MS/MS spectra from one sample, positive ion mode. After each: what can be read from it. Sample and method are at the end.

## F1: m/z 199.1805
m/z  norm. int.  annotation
74.0970  100  C4H12N+
100.0761  31  C5H10NO+ (C6H13N lost)
199.1809  22  C11H23N2O+ precursor
83.0862  10  C6H11+
72.0451  7  C3H6NO+
157.1015  4
69.0705  3
143.0858  3
171.1169  2
121.1017  2
55.0550  2
118.1482  2
81.9634  1
53.0703  1
Interpretation: C11H23N2O+; most likely C11H22N2O as [M+H]+. No structure assigned. Likely class: Organic carbonic acids and derivatives. tR 594 s.
Structure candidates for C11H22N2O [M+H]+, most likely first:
- 3-cyclohexyl-1,1-diethylurea, CCN(CC)C(=O)NC1CCCCC1: 20%
- not listed: 80%

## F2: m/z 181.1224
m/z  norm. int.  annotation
181.1224  100  C11H17O2+ precursor
135.1171  35  C10H15+ (CH2O2 lost)
163.1119  32  C11H15O+ (H2O lost)
121.1014  30  C9H13+ (C2H4O2 lost)
107.0859  24  C8H11+ (C3H6O2 lost)
81.0704  17  C6H9+
93.0705  16  C7H9+ (C4H8O2 lost)
79.0548  12  C6H7+
145.1011  11  C11H13+ (2 H2O lost)
95.0859  11  C7H11+ (C4H6O2 lost)
95.0494  10
121.0650  10  C8H9O+ (C3H8O lost)
67.0548  10  C5H7+
125.0595  9  C7H9O2+ (C4H8 lost)
139.0759  7  C8H11O2+ (C3H6 lost)
97.0652  6  C6H9O+ (C5H8O lost)
69.0706  6  C5H9+
81.0340  6
55.0548  5  C4H7+
123.0805  5  C8H11O+ (C3H6O lost)
57.0706  4  C4H9+
83.0863  4  C6H11+ (C5H6O2 lost)
Interpretation: Neutral formula C11H16O2 ([M+H]+); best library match Dihydroactinidiolide, SMILES CC1(C)CCCC2(C)OC(=O)C=C12. (Organoheterocyclic compounds > Benzofurans). tR 589 s.

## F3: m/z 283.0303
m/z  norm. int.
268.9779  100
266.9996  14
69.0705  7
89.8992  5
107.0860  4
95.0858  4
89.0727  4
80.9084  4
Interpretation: Unassigned. tR 595 s.

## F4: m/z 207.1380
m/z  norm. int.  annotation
207.1380  100  C13H19O2+ precursor
147.1168  42  C11H15+ (C2H4O2 lost)
119.0858  28  C9H11+ (C4H8O2 lost)
93.0704  23  C7H9+
173.0106  23
95.0862  22  C7H11+
137.0597  20  C8H9O2+ (C5H10 lost)
107.0861  17  C8H11+
165.1273  17  C11H17O+ (C2H2O lost)
105.0702  17  C8H9+
133.1016  16  C10H13+ (C3H6O2 lost)
171.1166  15  C13H15+ (2 H2O lost)
189.1279  14  C13H17O+ (H2O lost)
95.0495  13  C6H7O+
81.0706  12  C6H9+
151.0759  12  C9H11O2+ (C4H8 lost)
189.1643  12
121.1018  11  C9H13+ (C4H6O2 lost)
109.0654  11  C7H9O+ (C6H10O lost)
79.0548  10  C6H7+
69.0706  10  C5H9+
71.0502  9  C4H7O+
Interpretation: Composition C13H19O2+; not identified further. tR 588 s.

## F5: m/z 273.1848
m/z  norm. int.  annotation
273.1854  100  C18H25O2+ precursor
157.1012  33  C12H13+
171.1169  29  C13H15+
227.1795  24  C17H23+ (CH2O2 lost)
203.1063  24
231.1743  23  C16H23O+ (C2H2O lost)
213.1641  22  C16H21+ (C2H4O2 lost)
143.0855  19  C11H11+
131.0855  19  C10H11+
95.0860  19  C7H11+
109.0652  17  C7H9O+
129.0704  17  C10H9+
81.0703  17  C6H9+
255.1756  16  C18H23O+ (H2O lost)
145.1012  16  C11H13+
117.0700  16  C9H9+
105.0703  16  C8H9+
69.0705  15  C5H9+
93.0704  14  C7H9+
119.0857  14  C9H11+
217.8339  14
161.0964  13  C11H13O+
Interpretation: Composition C18H25O2+; not identified further. tR 591 s.

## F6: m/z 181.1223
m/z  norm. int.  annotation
181.1223  100  C11H17O2+ precursor
135.1168  36  C10H15+ (CH2O2 lost)
163.1114  29  C11H15O+ (H2O lost)
93.0704  26  C7H9+ (C4H8O2 lost)
121.1013  26  C9H13+ (C2H4O2 lost)
107.0858  24  C8H11+ (C3H6O2 lost)
95.0862  18  C7H11+ (C4H6O2 lost)
81.0706  18  C6H9+
67.0548  13  C5H7+
79.0548  12  C6H7+
145.1012  10  C11H13+ (2 H2O lost)
163.1481  10
137.1322  9  C10H17+ (CO2 lost)
69.0705  9  C5H9+
125.0600  9  C7H9O2+ (C4H8 lost)
55.0549  8  C4H7+
97.0651  8  C6H9O+ (C5H8O lost)
83.0860  7  C6H11+ (C5H6O2 lost)
139.0754  7  C8H11O2+ (C3H6 lost)
57.0704  6  C4H9+
121.0649  5  C8H9O+ (C3H8O lost)
135.0797  5
Interpretation: Putatively Dihydroactinidiolide (C11H16O2, [M+H]+): CC1(C)CCCC2(C)OC(=O)C=C12 Isomers are not excluded. Belongs to Organoheterocyclic compounds > Benzofurans. tR 596 s.

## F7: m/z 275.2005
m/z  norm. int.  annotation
275.2005  100  C18H27O2+ precursor
91.0547  70  C7H7+
131.0857  47  C10H11+
145.1013  42  C11H13+
105.0703  40  C8H9+
119.0859  37  C9H11+
187.1118  34  C13H15O+ (C5H12O lost)
147.1170  34  C11H15+
67.0549  33  C5H7+
81.0704  30  C6H9+
257.1895  29
159.1169  27  C12H15+
201.1275  26  C14H17O+ (C4H10O lost)
117.0702  25  C9H9+
215.1796  25  C16H23+ (C2H4O2 lost)
133.1013  25  C10H13+
169.1012  24
183.1170  21
95.0860  20  C7H11+
93.0704  19  C7H9+
173.1327  17  C13H17+
161.0964  16  C11H13O+
Interpretation: Composition C18H27O2+; not identified further. tR 586 s.

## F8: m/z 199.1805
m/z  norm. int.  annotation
74.0971  100  C4H12N+
100.0761  31  C5H10NO+ (C6H13N lost)
199.1808  23  C11H23N2O+ precursor
83.0859  9  C6H11+
72.0450  6  C3H6NO+
157.1013  6
55.0549  4
69.0707  3
107.0860  3
81.0704  2
143.0855  2
95.0861  2
140.9040  2
171.1168  2
163.1488  2
129.0698  2
71.0498  1
83.9579  1
Interpretation: C11H23N2O+; most likely C11H22N2O as [M+H]+. No structure assigned. Likely class: Organic carbonic acids and derivatives. tR 587 s.
Structure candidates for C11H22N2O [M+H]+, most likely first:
- 3-cyclohexyl-1,1-diethylurea, CCN(CC)C(=O)NC1CCCCC1: 20%
- not listed: 80%

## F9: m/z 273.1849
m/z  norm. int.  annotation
273.1852  100  C18H25O2+ precursor
203.1067  44  C13H15O2+ (C5H10 lost)
231.1744  39  C16H23O+ (C2H2O lost)
213.1637  39  C16H21+ (C2H4O2 lost)
157.1013  26  C12H13+
161.0961  18  C11H13O+
109.0652  17  C7H9O+
171.1167  17  C13H15+
185.0963  13  C13H13O+ (C5H12O lost)
227.1794  12  C17H23+ (CH2O2 lost)
69.0706  12  C5H9+
143.0856  11  C11H11+
217.1218  11
119.0858  10  C9H11+
161.1324  10  C12H17+
175.1114  10  C12H15O+ (C6H10O lost)
145.1013  9  C11H13+
131.0858  9  C10H11+
137.0598  9  C8H9O2+
173.1325  8  C13H17+
255.1745  8  C18H23O+ (H2O lost)
129.0701  8  C10H9+
Interpretation: Composition C18H25O2+; not identified further. tR 581 s.

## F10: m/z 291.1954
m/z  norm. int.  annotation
151.0754  100  C9H11O2+
291.1955  75  C18H27O3+ precursor
207.1380  74
81.0705  52  C6H9+
93.0704  48  C7H9+
95.0859  45  C7H11+
189.1273  44  C13H17O+
67.0549  38  C5H7+
273.1846  37
79.0548  35  C6H7+
69.0705  31  C5H9+
105.0702  31  C8H9+
107.0858  30  C8H11+
91.0548  29  C7H7+
119.0859  29  C9H11+
157.1012  27  C12H13+
135.0806  26  C9H11O+
147.1169  25  C11H15+
109.1017  25  C8H13+
133.1014  24  C10H13+
123.0808  24  C8H11O+
55.0550  22  C4H7+
Interpretation: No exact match. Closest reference: FA 18:4;O ([M+H-H2O]+ 275.2006), shifted by +15.9949 (+O). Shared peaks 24, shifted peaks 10. That gives C18H27O3+. The formula is firmer than the structure. tR 589 s.

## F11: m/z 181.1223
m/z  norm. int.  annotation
121.1014  100  C9H13+ (C2H4O2 lost)
181.1223  95  C11H17O2+ precursor
81.0704  67  C6H9+
135.1170  58  C10H15+ (CH2O2 lost)
93.0704  50  C7H9+ (C4H8O2 lost)
163.1117  50  C11H15O+ (H2O lost)
107.0859  37  C8H11+ (C3H6O2 lost)
145.1013  33  C11H13+ (2 H2O lost)
79.0548  26  C6H7+
97.0651  19  C6H9O+ (C5H8O lost)
95.0860  17  C7H11+ (C4H6O2 lost)
67.0549  16  C5H7+
55.0550  12  C4H7+
119.0858  11  C9H11+ (C2H6O2 lost)
69.0704  10  C5H9+
139.0754  7  C8H11O2+ (C3H6 lost)
57.0704  6  C4H9+
83.0858  6  C6H11+ (C5H6O2 lost)
121.0650  6  C8H9O+ (C3H8O lost)
83.0496  6  C5H7O+ (C6H10O lost)
125.0598  6  C7H9O2+ (C4H8 lost)
123.0803  5  C8H11O+ (C3H6O lost)
Interpretation: Composition C11H17O2+; not identified further. tR 583 s.

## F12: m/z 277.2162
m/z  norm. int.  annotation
93.0703  100  C7H9+
277.2160  62  C18H29O2+ precursor
107.0858  55  C8H11+
121.1014  53  C9H13+
79.0548  49  C6H7+
81.0704  49  C6H9+
95.0860  43  C7H11+
67.0549  40  C5H7+
119.0857  36  C9H11+
133.1013  36  C10H13+
105.0702  34  C8H9+
135.1169  33  C10H15+
147.1169  31  C11H15+
69.0705  29  C5H9+
149.1325  27  C11H17+
91.0547  26  C7H7+
109.1016  25  C8H13+
55.0549  24  C4H7+
163.1481  18  C12H19+
161.1324  18  C12H17+
175.1481  16  C13H19+
83.0861  14  C6H11+
Interpretation: Composition C18H29O2+; not identified further. tR 592 s.

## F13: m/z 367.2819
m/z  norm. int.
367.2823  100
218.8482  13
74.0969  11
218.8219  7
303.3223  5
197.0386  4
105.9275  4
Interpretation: No confident match or formula. tR 597 s.

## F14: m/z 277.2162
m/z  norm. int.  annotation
93.0704  100  C7H9+
107.0859  53  C8H11+
277.2161  50  C18H29O2+ precursor
79.0548  47  C6H7+
81.0704  46  C6H9+
121.1014  42  C9H13+
67.0549  36  C5H7+
105.0703  36  C8H9+
119.0858  35  C9H11+
147.1171  33  C11H15+
95.0859  32  C7H11+
133.1014  31  C10H13+
69.0705  28  C5H9+
91.0548  26  C7H7+
135.1170  25  C10H15+
55.0549  19  C4H7+
149.1327  19  C11H17+
109.1016  17  C8H13+
163.1483  17  C12H19+
161.1328  17  C12H17+
131.0856  15  C10H11+
83.0860  14  C6H11+
Interpretation: Composition C18H29O2+; not identified further. tR 585 s.

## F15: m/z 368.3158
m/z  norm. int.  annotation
74.0970  100  C4H12N+
57.0705  12  C4H9+
91.0183  5
115.9472  5
Interpretation: Composition C22H42NO3+; not identified further. tR 582 s.

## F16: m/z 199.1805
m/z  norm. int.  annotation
74.0971  100  C4H12N+
100.0762  31  C5H10NO+ (C6H13N lost)
199.1808  26  C11H23N2O+ precursor
83.0861  8  C6H11+
72.0451  7  C3H6NO+
157.1013  6
171.1167  4
143.0854  3
69.0705  3
55.0549  3
184.0883  3
156.0941  3
117.1021  2
129.0700  2
57.0707  1
60.9395  1
Interpretation: C11H23N2O+; most likely C11H22N2O as [M+H]+. No structure assigned. Likely class: Organic carbonic acids and derivatives. tR 579 s.
Structure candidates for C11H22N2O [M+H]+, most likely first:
- 3-cyclohexyl-1,1-diethylurea, CCN(CC)C(=O)NC1CCCCC1: 20%
- not listed: 80%

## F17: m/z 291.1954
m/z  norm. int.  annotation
151.0754  100  C9H11O2+
291.1950  72  C18H27O3+ precursor
273.1847  72
207.1380  72  C13H19O2+ (C5H8O lost)
81.0704  69  C6H9+
93.0703  56  C7H9+
95.0861  53  C7H11+
189.1277  47  C13H17O+
67.0548  43  C5H7+
157.1011  41  C12H13+
79.0549  41  C6H7+
105.0702  40  C8H9+
119.0858  40  C9H11+
69.0705  38  C5H9+
107.0859  34  C8H11+
109.1016  34  C8H13+
131.0856  32  C10H11+
91.0546  32  C7H7+
111.0810  31  C7H11O+
171.1164  31  C13H15+
175.1116  30  C12H15O+
147.1172  30  C11H15+
Interpretation: Composition C18H27O3+; not identified further. tR 584 s.

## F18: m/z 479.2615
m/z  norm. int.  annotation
203.0526  100  C6H12NaO6+
479.2620  24  C24H40NaO8+ precursor
220.0678  12
299.1984  7  C18H28NaO2+
421.6624  4
81.0704  4
218.1812  3
192.1812  3
Interpretation: C24H40NaO8+; most likely C24H40O8 as [M+Na]+. No structure assigned. tR 584 s.

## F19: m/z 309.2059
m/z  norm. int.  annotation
69.0705  100  C5H9+
81.0704  99  C6H9+
151.1118  92  C10H15O+
67.0549  87  C5H7+
95.0495  77  C6H7O+
81.0340  71  C5H5O+
95.0859  58  C7H11+
93.0702  55  C7H9+
83.0497  46  C5H7O+
309.2038  44  C18H29O4+ precursor
79.0549  43  C6H7+
133.1011  39  C10H13+
109.1013  33  C8H13+
107.0859  33  C8H11+
105.0704  30  C8H9+
123.1170  29  C9H15+
217.2693  26
71.0862  26  C5H11+
55.0549  26  C4H7+
119.0859  24  C9H11+
121.1012  23  C9H13+
91.0546  22  C7H7+
Interpretation: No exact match. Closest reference: FA 18:3;O ([M+H]+ 295.2268), shifted by +13.9793 (+O -H2). (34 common, 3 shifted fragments) That gives C18H28O4 ([M+H]+). Suggests CH2 oxidized to a carbonyl. tR 593 s.

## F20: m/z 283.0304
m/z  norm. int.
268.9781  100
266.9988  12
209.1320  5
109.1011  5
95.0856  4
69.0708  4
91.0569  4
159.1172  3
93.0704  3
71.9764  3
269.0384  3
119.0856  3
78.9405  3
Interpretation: No annotation. tR 583 s.

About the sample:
Source: Synechococcus sp. PCC 7502
Acquired on: Q Exactive HF
Extract: solid phase extraction
Material: culture supernatant
Setting: shaking flask culture
Title: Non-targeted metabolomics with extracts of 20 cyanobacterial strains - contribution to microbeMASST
